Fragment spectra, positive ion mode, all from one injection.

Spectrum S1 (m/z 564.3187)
trace, <10%: [130.0652 [C9H8N+]	141.1021 [C7H13N2O+]	166.0863 [C9H12NO2+]	227.1543 [C15H19N2+]	399.2392 [C22H31N4O3+ loss of C9H11NO2]]
minor, 10-30%: [159.0916 [C10H11N2+]	187.0866 [C11H11N2O+]	200.1433 [C14H18N+]	255.1492 [C16H19N2O+]	265.1547 [C14H21N2O3+]]
major, 30-70%: [300.1707 [C17H22N3O2+]]
dominant, >70%: [272.1758 [C16H22N3O+]]
Interpretation: C31H42N5O5+; most likely C31H41N5O5 as [M+H]+. No structure assigned. Class: Polypeptides. Estimated probability 1.00. Elutes at 365 s.

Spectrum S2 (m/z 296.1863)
trace, <10%: [95.0854 [C7H11+]	111.0803 [C7H11O+ loss of C9H15NO3]	296.1869 [C16H26NO4+ (precursor)]]
minor, 10-30%: [57.0334 [C3H5O+]	70.0649 [C4H8N+]	71.0489 [C4H7O+]	121.1011 [C9H13+ loss of C7H13NO4]	122.0963 [C8H12N+ loss of C8H14O4]	138.1277 [C9H16N+ loss of C7H10O4]	150.0914 [C9H12NO+ loss of C7H14O3]	156.1383 [C9H18NO+ loss of C7H8O3]]
major, 30-70%: [139.1117 [C9H15O+ loss of C7H11NO3]]
dominant, >70%: [98.0599 [C5H8NO+ loss of C11H18O3]	99.0439 [C5H7O2+ loss of C11H19NO2]]
Interpretation: Ion formula probably C16H26NO4+. Estimated probability 0.84. Elutes at 354 s.

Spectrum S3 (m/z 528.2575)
trace, <10%: [86.0959 [C5H12N+]	89.0593	98.0596 [C5H8NO+]	99.0436 [C5H7O2+]	154.0857 [C8H12NO2+]	154.1222 [C9H16NO+]	341.2429	398.1941 [C21H29NNaO5+ loss of C6H10O3]	450.2256 [C25H33NNaO5+ loss of C2H6O3]]
minor, 10-30%: [171.1490	208.1331 [C12H18NO2+]	428.2432 [C25H34NO5+ loss of C2H5NaO3]]
dominant, >70%: [468.2356 [C25H35NNaO6+ loss of C2H4O2]	528.2568 [C27H39NNaO8+ (precursor)]]
Interpretation: C27H39NNaO8+; most likely C27H39NO8 as [M+Na]+. No structure assigned. Class: Fatty Acyls. Estimated probability 0.97. Elutes at 368 s.
Candidates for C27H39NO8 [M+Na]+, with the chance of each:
CC(=O)OC(C)C=CC(=O)NC1CC(C)C(CC=C(C)C=CC2OC(C)(O)CC3(CO3)C2=O)OC1C (in silico) (0.14)
CC(=O)OC(C)C=CC(=O)NC1CC(C)C(CC=C(C)C=CC2OC(CC=O)CC3(CO3)O2)OC1C (0.05)
CC(=O)OC(C)C=CC(=O)NC1CC(C)C(CC=C(C)C=CC2OC(C)=C(O)C3(CO3)C2O)OC1C (in silico) (0.03)
none of these (0.78)

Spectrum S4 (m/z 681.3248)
minor, 10-30%: [279.1711 [C15H23N2O3+]]
major, 30-70%: [86.0964 [C5H12N+]	89.0597	215.1393 [C10H19N2O3+]	268.0934 [C11H14N3O5+]	284.1037 [C15H14N3O3+]	286.1042 [C11H16N3O6+]	498.2345 [C25H32N5O6+ loss of C9H13NO3]]
dominant, >70%: [130.0652 [C9H8N+]	187.1443 [C9H19N2O2+]	274.1190 [C14H16N3O3+]	302.1141 [C15H16N3O4+]	385.1518 [C19H21N4O5+]	403.1620 [C19H23N4O6+]]
Interpretation: C34H45N6O9+; most likely C34H44N6O9 as [M+H]+. No structure assigned. Estimated probability 0.99. Elutes at 362 s.
Candidates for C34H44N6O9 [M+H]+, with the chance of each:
CC(C)CC(NC(=O)C(NC(=O)C(Cc1c[nH]c2ccccc12)NC(=O)C(N)CC(=O)O)C(C)O)C(=O)NC(Cc1ccccc1)C(=O)O (in silico) (0.12)
CCC(C)C(NC(=O)C(NC(=O)C(Cc1c[nH]c2ccccc12)NC(=O)C(N)CC(=O)O)C(C)O)C(=O)NC(Cc1ccccc1)C(=O)O (in silico) (0.07)
none of these (0.81)

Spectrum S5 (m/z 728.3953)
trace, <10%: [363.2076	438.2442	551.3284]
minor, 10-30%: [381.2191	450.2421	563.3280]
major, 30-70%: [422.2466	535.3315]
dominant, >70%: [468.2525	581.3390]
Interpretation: Unassigned. Elutes at 364 s.

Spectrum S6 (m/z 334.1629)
trace, <10%: [93.0699 [C7H9+]	137.0962 [C9H13O+ loss of C7H12NNaO4]	150.0914 [C9H12NO+ loss of C7H13NaO4]	154.0862 [C8H12NO2+ loss of C8H13NaO3]	234.1492 [C14H20NO2+ loss of C2H5NaO3]]
minor, 10-30%: [95.0855 [C7H11+]	99.0440 [C5H7O2+]	109.1012 [C8H13+]	204.0996 [C10H15NNaO2+ loss of C6H10O3]]
major, 30-70%: [208.1335 [C12H18NO2+ loss of C4H7NaO3]	274.1420 [C14H21NNaO3+ loss of C2H4O2]	334.1627 [C16H25NNaO5+ (precursor)]]
dominant, >70%: [98.0600 [C5H8NO+]	252.1597 [C14H22NO3+ loss of C2H3NaO2]]
Interpretation: C16H25NNaO5+; most likely C16H25NO5 as [M+Na]+. No structure assigned. Estimated probability 0.96. Elutes at 357 s.

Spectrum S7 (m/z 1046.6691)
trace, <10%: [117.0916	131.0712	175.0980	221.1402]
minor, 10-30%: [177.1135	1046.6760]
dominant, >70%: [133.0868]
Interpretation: Unassigned. Elutes at 368 s.

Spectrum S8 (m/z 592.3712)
minor, 10-30%: [87.0997	89.0596	174.1316	199.1804 [C11H23N2O+]	200.1835	202.1263	269.1859 [C14H25N2O3+]	279.1704 [C15H23N2O3+]	280.1735]
major, 30-70%: [201.1232 [C9H17N2O3+]	314.2072 [C15H28N3O4+]	315.2104 [C24H27+]]
dominant, >70%: [86.0963 [C5H12N+]	173.1283 [C8H17N2O2+]]
Interpretation: C30H50N5O7+; most likely C30H49N5O7 as [M+H]+. No structure assigned. Estimated probability 0.99. Elutes at 366 s.

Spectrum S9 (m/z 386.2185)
minor, 10-30%: [95.0854 [C7H11+]	99.0439 [C5H7O2+]	107.0855 [C8H11+]	133.0859	147.1169 [C11H15+]	154.0862 [C8H12NO2+]	155.1066 [C9H15O2+]	157.0859 [C8H13O3+]	175.1117 [C12H15O+]]
major, 30-70%: [109.1012 [C8H13+]	137.0961 [C9H13O+]]
dominant, >70%: [89.0596 [C4H9O2+]	98.0600 [C5H8NO+]	326.1965 [C17H28NO5+ loss of C2H4O2]]
Interpretation: Level 4: C19H32NO7+. Elutes at 360 s.

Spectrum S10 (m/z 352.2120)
trace, <10%: [95.0861 [C7H11+]	99.0447 [C5H7O2+]	107.0863 [C8H11+]	159.1183]
minor, 10-30%: [79.0547 [C6H7+]	81.0704 [C6H9+]	93.0705 [C7H9+]	119.0865 [C9H11+]	133.1022	161.0975	173.1342	252.1622	334.2052]
dominant, >70%: [98.0607 [C5H8NO+]]
Interpretation: C19H30NO5+; most likely C19H29NO5 as [M+H]+. No structure assigned. Estimated probability 0.93. Elutes at 370 s.
Candidates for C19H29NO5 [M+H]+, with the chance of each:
CC(=O)OC(C)C=CC(=O)NC1CC(C)C(CC=C(C)C=O)OC1C (0.11)
CC(C=CC(=O)O)=CCC1OC(C)C(NC(=O)C=CC(C)O)CC1C (in silico) (0.04)
none of these (0.85)

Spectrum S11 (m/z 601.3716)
minor, 10-30%: [89.0596	132.0810 [C9H10N+]	141.1022 [C7H13N2O+]	239.1767	272.1772 [C18H24O2+•]	470.2768 [C25H36N5O4+ loss of C6H13NO2]]
major, 30-70%: [86.0963 [C5H12N+]	143.1181 [C7H15N2O+]	171.1132 [C8H15N2O2+]	284.1985	300.1719	301.1563	318.1826]
dominant, >70%: [159.0919 [C10H11N2+]]
Interpretation: C31H49N6O6+; most likely C31H48N6O6 as [M+H]+. No structure assigned. Class: Polypeptides. Estimated probability 0.96. Elutes at 362 s.

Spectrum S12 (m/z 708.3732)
minor, 10-30%: [89.0598	129.1024 [C6H13N2O+]	187.0869 [C11H11N2O+]	279.1713 [C15H23N2O3+]	525.2819 [C27H37N6O5+ loss of C9H13NO3]	543.2927 [C27H39N6O6+ loss of C9H11NO2]]
major, 30-70%: [86.0965 [C5H12N+]	130.0653 [C9H8N+]	214.0827	246.1243 [C13H16N3O2+]	274.1194 [C14H16N3O3+]	402.2146 [C20H28N5O4+]	430.2095 [C21H28N5O5+]]
dominant, >70%: [331.1407 [C16H19N4O4+]]
Interpretation: C36H50N7O8+; most likely C36H49N7O8 as [M+H]+. No structure assigned. Estimated probability 0.99. Elutes at 365 s.

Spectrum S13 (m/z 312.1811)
trace, <10%: [67.0541 [C5H7+]	154.1228 [C9H16NO+ loss of C7H10O4]]
minor, 10-30%: [81.0697 [C6H9+]	93.0697 [C7H9+]	95.0854 [C7H11+]	97.0647 [C6H9O+]	107.0854 [C8H11+]	109.1011 [C8H13+]	110.0963 [C7H12N+]	150.0914 [C9H12NO+ loss of C7H14O4]	208.1336 [C12H18NO2+ loss of C4H8O3]]
major, 30-70%: [99.0439 [C5H7O2+]]
dominant, >70%: [98.0599 [C5H8NO+]	252.1601 [C14H22NO3+ loss of C2H4O2]]
Interpretation: Composition C16H26NO5+; not identified further. Estimated probability 0.97. Elutes at 352 s.

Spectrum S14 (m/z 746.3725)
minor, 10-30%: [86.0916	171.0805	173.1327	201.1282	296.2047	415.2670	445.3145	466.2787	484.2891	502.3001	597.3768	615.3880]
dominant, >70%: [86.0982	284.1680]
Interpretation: Not annotated. Elutes at 358 s.

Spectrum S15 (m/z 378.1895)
minor, 10-30%: [81.0697 [C6H9+]	87.0440 [C4H7O2+]	105.0701 [C8H9+]	107.0856 [C8H11+]	123.0806 [C8H11O+]	133.0861	286.2391]
major, 30-70%: [89.0596 [C4H9O2+]	248.1266 [C12H19NNaO3+ loss of C6H10O3]	296.1871	318.1691 [C18H24NO4+ loss of H5NaO2]]
dominant, >70%: [91.0542 [C7H7+]	98.0600 [C5H8NO+]	378.1912 [C18H29NNaO6+ (precursor)]]
Interpretation: Composition C18H29NNaO6+; not identified further. This ion alone may not settle the call. Estimated probability 0.91. Elutes at 359 s.

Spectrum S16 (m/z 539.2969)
minor, 10-30%: [73.0280 [C3H5O2+]	87.0436 [C4H7O2+]	98.0596 [C5H8NO+]	120.0803 [C8H10N+]	175.0862 [C10H11N2O+]	177.1118 [C8H17O4+]	208.1330 [C12H18NO2+]	382.2226 [C20H32NO6+ loss of C7H11NO3]	461.2643 [C25H37N2O6+ loss of C2H6O3]]
major, 30-70%: [114.0545 [C5H8NO2+]	133.0854	364.2114 [C20H30NO5+ loss of C7H13NO4]	479.2747 [C25H39N2O7+ loss of C2H4O2]]
dominant, >70%: [89.0593 [C4H9O2+]]
Interpretation: Composition C27H43N2O9+; not identified further. Estimated probability 0.97. Elutes at 356 s.

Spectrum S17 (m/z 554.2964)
minor, 10-30%: [99.0439 [C5H7O2+]	133.0859	170.1176 [C9H16NO2+]	334.2016 [C19H28NO4+]	458.2550 [C26H36NO6+ loss of C2H8O4]]
major, 30-70%: [89.0596 [C4H9O2+]	98.0600 [C5H8NO+]	103.0388 [C4H7O3+]	154.0863 [C8H12NO2+]	208.1335 [C12H18NO2+]	250.1442 [C14H20NO3+]	252.1598 [C14H22NO3+]	268.1549 [C14H22NO4+]]
dominant, >70%: [476.2645 [C26H38NO7+ loss of C2H6O3]]
Interpretation: Composition C28H44NO10+; not identified further. Estimated probability 1.00. Elutes at 358 s.

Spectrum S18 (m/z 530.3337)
major, 30-70%: [72.0808 [C4H10N+]	86.0964 [C5H12N+]	127.0867 [C6H11N2O+]	133.0860	141.1023 [C7H13N2O+]	159.0918 [C10H11N2+]	187.0867 [C11H11N2O+]	231.1708 [C11H23N2O3+]	255.1496 [C16H19N2O+]	258.1603 [C15H20N3O+]	286.1555 [C16H20N3O2+]]
dominant, >70%: [89.0597	272.1764 [C16H22N3O+]	300.1713 [C17H22N3O2+]]
Interpretation: C28H44N5O5+; most likely C28H43N5O5 as [M+H]+. No structure assigned. Class: Polypeptides. Estimated probability 0.96. Elutes at 355 s.

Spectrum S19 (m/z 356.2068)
minor, 10-30%: [99.0437 [C5H7O2+]	105.0695 [C8H9+]	107.0852 [C8H11+]	110.0960 [C7H12N+]	121.1009 [C9H13+]	127.0752 [C7H11O2+]	145.1009 [C11H13+]	154.0859 [C8H12NO2+]	163.1114 [C11H15O+ loss of C7H15NO5]	198.1487 [C11H20NO2+ loss of C7H10O4]	338.1965 [C18H28NO5+ loss of H2O]]
major, 30-70%: [123.0801 [C8H11O+]]
dominant, >70%: [98.0597 [C5H8NO+]	296.1861 [C16H26NO4+ loss of C2H4O2]]
Interpretation: Composition C18H30NO6+; not identified further. Estimated probability 0.93. Elutes at 359 s.

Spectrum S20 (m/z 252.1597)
trace, <10%: [55.0544 [C4H7+ loss of C10H15NO3]	81.0700 [C6H9+ loss of C8H13NO3]	150.0916 [C9H12NO+ loss of C5H10O2]	208.1336 [C12H18NO2+ loss of C2H4O]]
minor, 10-30%: [67.0543 [C5H7+ loss of C9H15NO3]	79.0543 [C6H7+ loss of C8H15NO3]	93.0700 [C7H9+ loss of C7H13NO3]	95.0856 [C7H11+ loss of C7H11NO3]	97.0649 [C6H9O+ loss of C8H13NO2]	99.0442 [C5H7O2+ loss of C9H15NO]	107.0856 [C8H11+ loss of C6H11NO3]	109.1013 [C8H13+ loss of C6H9NO3]]
major, 30-70%: [252.1598 [C14H22NO3+ (precursor)]]
dominant, >70%: [98.0601 [C5H8NO+ loss of C9H14O2]]
Interpretation: Composition C14H22NO3+; not identified further. Estimated probability 0.99. Elutes at 352 s.

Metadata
Source: Burkholderia
Acquired on: Orbitrap ID-X
Study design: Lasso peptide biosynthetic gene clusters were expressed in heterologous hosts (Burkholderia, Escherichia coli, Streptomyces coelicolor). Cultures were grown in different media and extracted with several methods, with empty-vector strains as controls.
Run details: method: Orbitrap ID-X LC-MS/MS; extract: XAD resin; genotype: empty vector control
Data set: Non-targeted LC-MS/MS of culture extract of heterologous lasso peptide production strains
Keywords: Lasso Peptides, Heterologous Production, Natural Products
